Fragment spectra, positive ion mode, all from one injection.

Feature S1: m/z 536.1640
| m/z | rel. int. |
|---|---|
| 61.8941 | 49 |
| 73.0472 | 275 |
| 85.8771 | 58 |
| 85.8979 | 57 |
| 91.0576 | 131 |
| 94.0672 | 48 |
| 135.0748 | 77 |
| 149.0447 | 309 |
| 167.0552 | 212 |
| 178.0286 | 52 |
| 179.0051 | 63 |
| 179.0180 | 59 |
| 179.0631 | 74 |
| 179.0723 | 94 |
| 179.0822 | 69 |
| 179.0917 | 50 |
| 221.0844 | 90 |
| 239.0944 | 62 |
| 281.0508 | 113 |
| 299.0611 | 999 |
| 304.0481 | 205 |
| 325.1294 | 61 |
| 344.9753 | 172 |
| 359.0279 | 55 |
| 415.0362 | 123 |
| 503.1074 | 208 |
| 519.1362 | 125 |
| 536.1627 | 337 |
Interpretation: Unknown. Eluted at 1318 s.

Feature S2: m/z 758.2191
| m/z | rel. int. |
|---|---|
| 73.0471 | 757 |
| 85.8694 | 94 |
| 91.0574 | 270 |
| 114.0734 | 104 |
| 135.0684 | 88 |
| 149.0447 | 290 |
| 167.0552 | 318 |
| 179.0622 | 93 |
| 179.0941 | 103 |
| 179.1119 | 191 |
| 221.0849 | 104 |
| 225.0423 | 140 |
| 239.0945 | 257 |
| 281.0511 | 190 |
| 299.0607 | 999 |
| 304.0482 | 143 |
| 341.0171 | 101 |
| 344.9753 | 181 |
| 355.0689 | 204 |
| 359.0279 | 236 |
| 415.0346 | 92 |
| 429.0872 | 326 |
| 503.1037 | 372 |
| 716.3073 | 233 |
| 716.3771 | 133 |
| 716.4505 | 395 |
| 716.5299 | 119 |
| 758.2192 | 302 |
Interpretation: Unknown. Eluted at 1252 s.

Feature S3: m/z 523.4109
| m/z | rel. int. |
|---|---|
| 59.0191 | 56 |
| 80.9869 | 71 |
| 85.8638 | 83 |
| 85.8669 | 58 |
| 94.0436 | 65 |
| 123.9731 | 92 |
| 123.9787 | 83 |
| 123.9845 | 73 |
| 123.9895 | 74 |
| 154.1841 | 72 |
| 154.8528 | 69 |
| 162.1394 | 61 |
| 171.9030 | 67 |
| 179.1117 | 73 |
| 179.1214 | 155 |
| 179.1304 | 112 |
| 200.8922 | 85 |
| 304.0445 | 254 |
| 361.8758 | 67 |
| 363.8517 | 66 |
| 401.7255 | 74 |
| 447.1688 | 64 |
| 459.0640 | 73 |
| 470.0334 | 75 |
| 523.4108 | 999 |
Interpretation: Unknown. Eluted at 1245 s.

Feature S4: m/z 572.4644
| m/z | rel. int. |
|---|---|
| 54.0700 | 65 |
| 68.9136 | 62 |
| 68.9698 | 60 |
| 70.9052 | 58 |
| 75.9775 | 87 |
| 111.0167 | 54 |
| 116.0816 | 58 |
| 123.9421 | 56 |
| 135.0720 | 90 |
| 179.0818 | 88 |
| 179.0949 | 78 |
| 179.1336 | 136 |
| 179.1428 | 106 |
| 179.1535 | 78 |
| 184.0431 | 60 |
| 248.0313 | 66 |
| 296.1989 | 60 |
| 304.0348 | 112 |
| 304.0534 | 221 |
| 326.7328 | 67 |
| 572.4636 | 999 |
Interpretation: Unknown. Eluted at 1305 s.

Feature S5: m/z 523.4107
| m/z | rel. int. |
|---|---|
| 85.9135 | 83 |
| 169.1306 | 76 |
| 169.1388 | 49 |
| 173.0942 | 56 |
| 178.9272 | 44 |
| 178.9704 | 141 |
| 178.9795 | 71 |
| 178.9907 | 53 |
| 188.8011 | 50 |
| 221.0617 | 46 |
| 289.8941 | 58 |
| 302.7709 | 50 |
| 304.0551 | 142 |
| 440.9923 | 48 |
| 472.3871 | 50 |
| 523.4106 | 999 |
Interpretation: Unknown. Eluted at 1247 s.

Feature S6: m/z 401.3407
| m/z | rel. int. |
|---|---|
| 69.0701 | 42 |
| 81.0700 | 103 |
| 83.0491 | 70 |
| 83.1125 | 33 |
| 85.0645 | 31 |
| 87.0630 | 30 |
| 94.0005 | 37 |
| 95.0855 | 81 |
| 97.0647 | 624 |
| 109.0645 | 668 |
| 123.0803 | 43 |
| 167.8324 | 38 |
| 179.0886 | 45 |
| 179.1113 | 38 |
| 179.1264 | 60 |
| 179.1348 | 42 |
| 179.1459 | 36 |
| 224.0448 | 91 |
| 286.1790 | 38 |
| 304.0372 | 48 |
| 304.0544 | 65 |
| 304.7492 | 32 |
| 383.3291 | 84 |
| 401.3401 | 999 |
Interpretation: C27H45O2+; most likely C27H44O2 as [M+H]+. No structure assigned. Class: Steroids and steroid derivatives. Confidence 0.95. Eluted at 1153 s.
Fragment ions: m/z 69.0701 C5H9+ | m/z 81.0700 C6H9+ | m/z 83.0491 C5H7O+ | m/z 85.0645 C5H9O+ | m/z 95.0855 C7H11+ | m/z 97.0647 C6H9O+ | m/z 109.0645 C7H9O+ | m/z 123.0803 C8H11O+ | m/z 383.3291 C27H43O+ loss of H2O | m/z 401.3401 C27H45O2+ precursor
Possible structures for C27H44O2 [M+H]+ (probability): 0.18 CC(C)CC(O)CC(C)C1CCC2C3CCC4=CC(=O)CCC4(C)C3CCC12C | 0.16 3-oxocholest-4-en-26-ol, CC(CO)CCCC(C)C1CCC2C3CCC4=CC(=O)CCC4(C)C3CCC12C | 0.07 25-Hydroxycholest-4-en-3-one, CC(CCCC(C)(C)O)C1CCC2C3CCC4=CC(=O)CCC4(C)C3CCC12C | 0.05 CC(C)CCC(O)C(C)C1CCC2C3CCC4=CC(=O)CCC4(C)C3CCC12C | 0.03 CC(C)C(O)CCC(C)C1CCC2C3CCC4=CC(=O)CCC4(C)C3CCC12C (in silico) | 0.51 not listed

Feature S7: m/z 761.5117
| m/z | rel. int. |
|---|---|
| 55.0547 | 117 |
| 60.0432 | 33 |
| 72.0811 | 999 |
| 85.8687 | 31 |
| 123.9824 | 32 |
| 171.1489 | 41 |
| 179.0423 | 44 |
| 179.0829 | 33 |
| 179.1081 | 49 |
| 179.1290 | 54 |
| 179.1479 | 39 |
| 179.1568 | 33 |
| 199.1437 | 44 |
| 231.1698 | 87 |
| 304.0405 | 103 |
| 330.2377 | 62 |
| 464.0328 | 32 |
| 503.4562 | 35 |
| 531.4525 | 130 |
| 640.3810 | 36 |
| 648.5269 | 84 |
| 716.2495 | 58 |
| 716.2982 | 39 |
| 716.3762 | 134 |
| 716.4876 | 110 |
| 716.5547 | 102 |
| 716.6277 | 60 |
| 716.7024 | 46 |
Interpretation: Unassigned. Eluted at 1314 s.

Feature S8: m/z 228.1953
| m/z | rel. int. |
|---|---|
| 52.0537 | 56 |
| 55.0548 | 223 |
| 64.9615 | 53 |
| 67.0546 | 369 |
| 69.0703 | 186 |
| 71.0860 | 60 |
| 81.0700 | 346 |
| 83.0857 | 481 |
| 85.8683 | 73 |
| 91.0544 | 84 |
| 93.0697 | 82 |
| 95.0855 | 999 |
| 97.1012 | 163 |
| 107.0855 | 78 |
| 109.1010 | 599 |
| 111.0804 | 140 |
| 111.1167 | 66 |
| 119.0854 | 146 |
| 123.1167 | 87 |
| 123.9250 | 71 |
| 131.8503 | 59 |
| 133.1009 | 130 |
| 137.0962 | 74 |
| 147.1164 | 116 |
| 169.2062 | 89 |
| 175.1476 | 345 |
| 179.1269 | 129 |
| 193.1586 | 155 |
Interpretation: The ion is C13H26NO2+. Confidence 1.00. Eluted at 1222 s.
Fragment ions: m/z 55.0548 C4H7+ loss of C9H19NO2 | m/z 67.0546 C5H7+ loss of C8H19NO2 | m/z 69.0703 C5H9+ loss of C8H17NO2 | m/z 71.0860 C5H11+ loss of C8H15NO2 | m/z 81.0700 C6H9+ loss of C7H17NO2 | m/z 83.0857 C6H11+ loss of C7H15NO2 | m/z 91.0544 C7H7+ loss of C6H19NO2 | m/z 93.0697 C7H9+ loss of C6H17NO2 | m/z 95.0855 C7H11+ loss of C6H15NO2 | m/z 97.1012 C7H13+ loss of C6H13NO2 | m/z 107.0855 C8H11+ loss of C5H15NO2 | m/z 109.1010 C8H13+ loss of C5H13NO2 | m/z 111.0804 C7H11O+ loss of C6H15NO | m/z 111.1167 C8H15+ loss of C5H11NO2 | m/z 119.0854 C9H11+ loss of C4H15NO2 | m/z 123.1167 C9H15+ loss of C4H11NO2 | m/z 133.1009 C10H13+ loss of C3H13NO2 | m/z 147.1164 C11H15+ loss of C2H11NO2 | m/z 175.1476 C13H19+ loss of 2 H2O + NH3 | m/z 193.1586 C13H21O+ loss of H2O + NH3

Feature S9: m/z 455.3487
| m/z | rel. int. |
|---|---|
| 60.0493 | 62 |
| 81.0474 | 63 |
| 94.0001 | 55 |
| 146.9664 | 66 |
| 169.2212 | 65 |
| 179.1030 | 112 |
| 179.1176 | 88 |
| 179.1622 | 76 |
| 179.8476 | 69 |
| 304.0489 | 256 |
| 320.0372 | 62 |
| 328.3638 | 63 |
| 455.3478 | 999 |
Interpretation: No annotation. Eluted at 1153 s.

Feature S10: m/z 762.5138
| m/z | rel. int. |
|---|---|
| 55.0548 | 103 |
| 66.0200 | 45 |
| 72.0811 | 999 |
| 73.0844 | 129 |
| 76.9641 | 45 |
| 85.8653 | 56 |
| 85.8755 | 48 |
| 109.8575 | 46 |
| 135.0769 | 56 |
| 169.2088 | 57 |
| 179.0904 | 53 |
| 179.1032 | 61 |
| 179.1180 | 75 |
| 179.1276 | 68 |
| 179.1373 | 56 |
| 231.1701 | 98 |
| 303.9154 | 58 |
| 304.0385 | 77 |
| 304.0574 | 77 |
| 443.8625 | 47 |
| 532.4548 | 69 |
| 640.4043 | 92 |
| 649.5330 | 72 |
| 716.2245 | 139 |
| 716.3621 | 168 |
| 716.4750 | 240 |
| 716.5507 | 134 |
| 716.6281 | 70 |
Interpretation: Not annotated. Eluted at 1312 s.

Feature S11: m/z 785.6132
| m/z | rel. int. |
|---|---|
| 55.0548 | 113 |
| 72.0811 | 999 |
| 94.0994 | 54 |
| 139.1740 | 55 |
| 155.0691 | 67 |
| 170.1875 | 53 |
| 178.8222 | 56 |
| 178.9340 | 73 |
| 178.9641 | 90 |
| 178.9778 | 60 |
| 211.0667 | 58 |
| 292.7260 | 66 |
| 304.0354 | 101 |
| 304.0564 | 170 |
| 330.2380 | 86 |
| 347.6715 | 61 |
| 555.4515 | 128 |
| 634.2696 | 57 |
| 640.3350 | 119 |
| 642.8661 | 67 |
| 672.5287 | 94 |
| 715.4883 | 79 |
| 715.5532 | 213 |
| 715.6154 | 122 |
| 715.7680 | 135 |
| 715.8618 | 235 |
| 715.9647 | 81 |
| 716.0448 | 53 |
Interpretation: No confident match or formula. Eluted at 1277 s.

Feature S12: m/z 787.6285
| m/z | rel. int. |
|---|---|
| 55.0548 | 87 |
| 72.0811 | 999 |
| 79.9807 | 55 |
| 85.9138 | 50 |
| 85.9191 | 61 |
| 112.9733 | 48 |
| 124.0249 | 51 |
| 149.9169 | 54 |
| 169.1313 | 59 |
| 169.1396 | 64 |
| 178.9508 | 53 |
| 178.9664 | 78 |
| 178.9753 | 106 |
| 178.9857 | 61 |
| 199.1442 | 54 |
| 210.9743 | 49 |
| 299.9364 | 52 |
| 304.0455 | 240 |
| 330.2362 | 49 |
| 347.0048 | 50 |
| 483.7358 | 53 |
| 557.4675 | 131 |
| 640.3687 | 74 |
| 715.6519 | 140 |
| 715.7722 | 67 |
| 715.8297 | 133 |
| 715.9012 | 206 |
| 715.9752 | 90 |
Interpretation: Not annotated. Eluted at 1318 s.

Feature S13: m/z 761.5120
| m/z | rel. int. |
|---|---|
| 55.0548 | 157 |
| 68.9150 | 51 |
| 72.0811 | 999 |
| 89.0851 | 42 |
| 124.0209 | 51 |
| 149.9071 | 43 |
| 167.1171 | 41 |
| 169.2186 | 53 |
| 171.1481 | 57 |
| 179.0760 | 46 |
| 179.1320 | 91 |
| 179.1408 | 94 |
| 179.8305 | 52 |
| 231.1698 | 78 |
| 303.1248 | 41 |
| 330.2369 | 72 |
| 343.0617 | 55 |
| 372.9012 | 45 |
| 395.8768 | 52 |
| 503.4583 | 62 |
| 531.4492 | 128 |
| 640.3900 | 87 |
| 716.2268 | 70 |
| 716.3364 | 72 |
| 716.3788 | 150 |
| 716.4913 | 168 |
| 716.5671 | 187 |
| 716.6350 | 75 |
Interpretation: Unassigned. Eluted at 1317 s.

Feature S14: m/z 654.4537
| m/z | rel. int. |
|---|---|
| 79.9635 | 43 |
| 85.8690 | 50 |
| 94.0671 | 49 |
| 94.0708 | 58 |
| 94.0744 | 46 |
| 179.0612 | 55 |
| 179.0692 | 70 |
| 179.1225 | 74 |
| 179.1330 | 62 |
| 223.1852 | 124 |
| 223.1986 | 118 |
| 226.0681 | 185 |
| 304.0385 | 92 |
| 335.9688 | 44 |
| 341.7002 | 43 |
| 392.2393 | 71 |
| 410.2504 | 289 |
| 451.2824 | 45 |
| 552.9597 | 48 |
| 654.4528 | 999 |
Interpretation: No annotation. Eluted at 1178 s.

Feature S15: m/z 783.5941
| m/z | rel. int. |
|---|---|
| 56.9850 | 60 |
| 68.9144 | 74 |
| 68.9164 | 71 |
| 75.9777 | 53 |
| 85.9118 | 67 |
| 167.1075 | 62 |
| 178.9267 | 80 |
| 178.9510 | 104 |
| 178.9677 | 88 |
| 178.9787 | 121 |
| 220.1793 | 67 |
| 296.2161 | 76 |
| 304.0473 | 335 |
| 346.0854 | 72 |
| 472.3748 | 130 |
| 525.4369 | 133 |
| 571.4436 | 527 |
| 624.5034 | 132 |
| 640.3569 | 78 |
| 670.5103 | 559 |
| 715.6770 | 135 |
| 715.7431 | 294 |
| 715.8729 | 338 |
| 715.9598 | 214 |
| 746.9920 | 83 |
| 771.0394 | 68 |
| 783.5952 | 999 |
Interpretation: Unknown. Eluted at 1314 s.

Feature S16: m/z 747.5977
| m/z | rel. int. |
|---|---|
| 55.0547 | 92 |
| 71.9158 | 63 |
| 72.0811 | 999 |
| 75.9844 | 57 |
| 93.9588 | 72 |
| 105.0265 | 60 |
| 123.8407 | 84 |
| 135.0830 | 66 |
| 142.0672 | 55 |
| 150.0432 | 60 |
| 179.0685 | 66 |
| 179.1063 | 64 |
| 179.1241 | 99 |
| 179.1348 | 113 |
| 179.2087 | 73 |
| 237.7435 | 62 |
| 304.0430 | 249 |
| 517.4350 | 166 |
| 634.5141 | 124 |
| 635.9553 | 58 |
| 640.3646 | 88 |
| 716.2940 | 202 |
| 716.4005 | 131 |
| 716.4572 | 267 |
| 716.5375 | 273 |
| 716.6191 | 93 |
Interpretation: Not annotated. Eluted at 1289 s.

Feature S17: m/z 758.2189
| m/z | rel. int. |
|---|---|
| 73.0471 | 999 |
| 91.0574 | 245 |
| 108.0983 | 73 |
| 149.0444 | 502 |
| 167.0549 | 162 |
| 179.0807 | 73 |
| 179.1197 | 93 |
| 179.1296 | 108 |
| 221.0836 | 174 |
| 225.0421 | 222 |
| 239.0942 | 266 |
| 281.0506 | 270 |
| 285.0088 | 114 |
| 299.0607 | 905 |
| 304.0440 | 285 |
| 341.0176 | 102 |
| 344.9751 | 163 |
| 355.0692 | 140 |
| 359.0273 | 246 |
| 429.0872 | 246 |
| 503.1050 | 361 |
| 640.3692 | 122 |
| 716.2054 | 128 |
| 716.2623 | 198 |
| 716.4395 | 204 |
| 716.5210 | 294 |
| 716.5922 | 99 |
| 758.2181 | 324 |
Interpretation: No confident match or formula. Eluted at 1258 s.

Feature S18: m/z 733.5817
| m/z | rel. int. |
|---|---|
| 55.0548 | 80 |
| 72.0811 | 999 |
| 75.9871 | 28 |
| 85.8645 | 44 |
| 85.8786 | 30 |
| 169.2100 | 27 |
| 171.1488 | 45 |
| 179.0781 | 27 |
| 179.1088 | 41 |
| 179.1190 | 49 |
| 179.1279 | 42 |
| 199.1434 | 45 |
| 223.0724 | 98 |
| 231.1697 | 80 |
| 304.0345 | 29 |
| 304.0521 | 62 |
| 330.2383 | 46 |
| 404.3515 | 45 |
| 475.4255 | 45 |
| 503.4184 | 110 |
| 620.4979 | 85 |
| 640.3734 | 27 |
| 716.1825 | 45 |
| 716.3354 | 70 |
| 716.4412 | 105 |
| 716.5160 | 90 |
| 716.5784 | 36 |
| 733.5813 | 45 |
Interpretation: Unassigned. Eluted at 1266 s.

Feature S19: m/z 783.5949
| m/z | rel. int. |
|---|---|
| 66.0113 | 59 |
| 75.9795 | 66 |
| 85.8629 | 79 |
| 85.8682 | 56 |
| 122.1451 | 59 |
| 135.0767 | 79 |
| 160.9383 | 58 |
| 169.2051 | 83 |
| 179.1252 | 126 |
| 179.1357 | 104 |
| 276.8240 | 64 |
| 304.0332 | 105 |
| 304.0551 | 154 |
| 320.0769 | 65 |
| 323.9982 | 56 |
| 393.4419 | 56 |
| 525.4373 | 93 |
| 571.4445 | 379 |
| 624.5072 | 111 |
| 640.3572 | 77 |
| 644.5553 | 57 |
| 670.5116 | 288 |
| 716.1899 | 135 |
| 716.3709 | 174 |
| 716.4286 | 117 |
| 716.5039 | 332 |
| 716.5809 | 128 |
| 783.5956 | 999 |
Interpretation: Unassigned. Eluted at 1312 s.

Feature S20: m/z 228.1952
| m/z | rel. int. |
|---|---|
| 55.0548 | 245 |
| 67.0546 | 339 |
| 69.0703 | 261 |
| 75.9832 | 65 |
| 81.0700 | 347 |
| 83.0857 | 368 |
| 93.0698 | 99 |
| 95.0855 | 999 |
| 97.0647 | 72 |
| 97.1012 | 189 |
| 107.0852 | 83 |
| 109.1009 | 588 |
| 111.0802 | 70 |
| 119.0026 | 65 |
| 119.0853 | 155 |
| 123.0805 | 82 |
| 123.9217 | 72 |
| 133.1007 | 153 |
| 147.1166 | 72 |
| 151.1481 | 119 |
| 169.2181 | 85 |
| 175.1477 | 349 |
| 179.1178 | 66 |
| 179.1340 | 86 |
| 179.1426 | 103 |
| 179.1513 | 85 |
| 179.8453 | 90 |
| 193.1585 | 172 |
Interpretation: The ion is C13H26NO2+. Confidence 1.00. Eluted at 1217 s.
Fragment ions: m/z 55.0548 C4H7+ loss of C9H19NO2 | m/z 67.0546 C5H7+ loss of C8H19NO2 | m/z 69.0703 C5H9+ loss of C8H17NO2 | m/z 81.0700 C6H9+ loss of C7H17NO2 | m/z 83.0857 C6H11+ loss of C7H15NO2 | m/z 93.0698 C7H9+ loss of C6H17NO2 | m/z 95.0855 C7H11+ loss of C6H15NO2 | m/z 97.0647 C6H9O+ loss of C7H17NO | m/z 97.1012 C7H13+ loss of C6H13NO2 | m/z 107.0852 C8H11+ loss of C5H15NO2 | m/z 109.1009 C8H13+ loss of C5H13NO2 | m/z 111.0802 C7H11O+ loss of C6H15NO | m/z 119.0853 C9H11+ loss of C4H15NO2 | m/z 123.0805 C8H11O+ loss of C5H15NO | m/z 133.1007 C10H13+ loss of C3H13NO2 | m/z 147.1166 C11H15+ loss of C2H11NO2 | m/z 151.1481 C11H19+ loss of C2H7NO2 | m/z 175.1477 C13H19+ loss of 2 H2O + NH3 | m/z 179.1426 C12H19O+ loss of CH7NO | m/z 193.1585 C13H21O+ loss of H2O + NH3

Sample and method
Sample metadata: run type: pooled QC; method: positive ionization, MS/MS, C18 HPLC-HRMS
Title: Comparative metabolomics with Metaboseek reveals functions of peroxisomal alpha-oxidation in C. elegans
Accession: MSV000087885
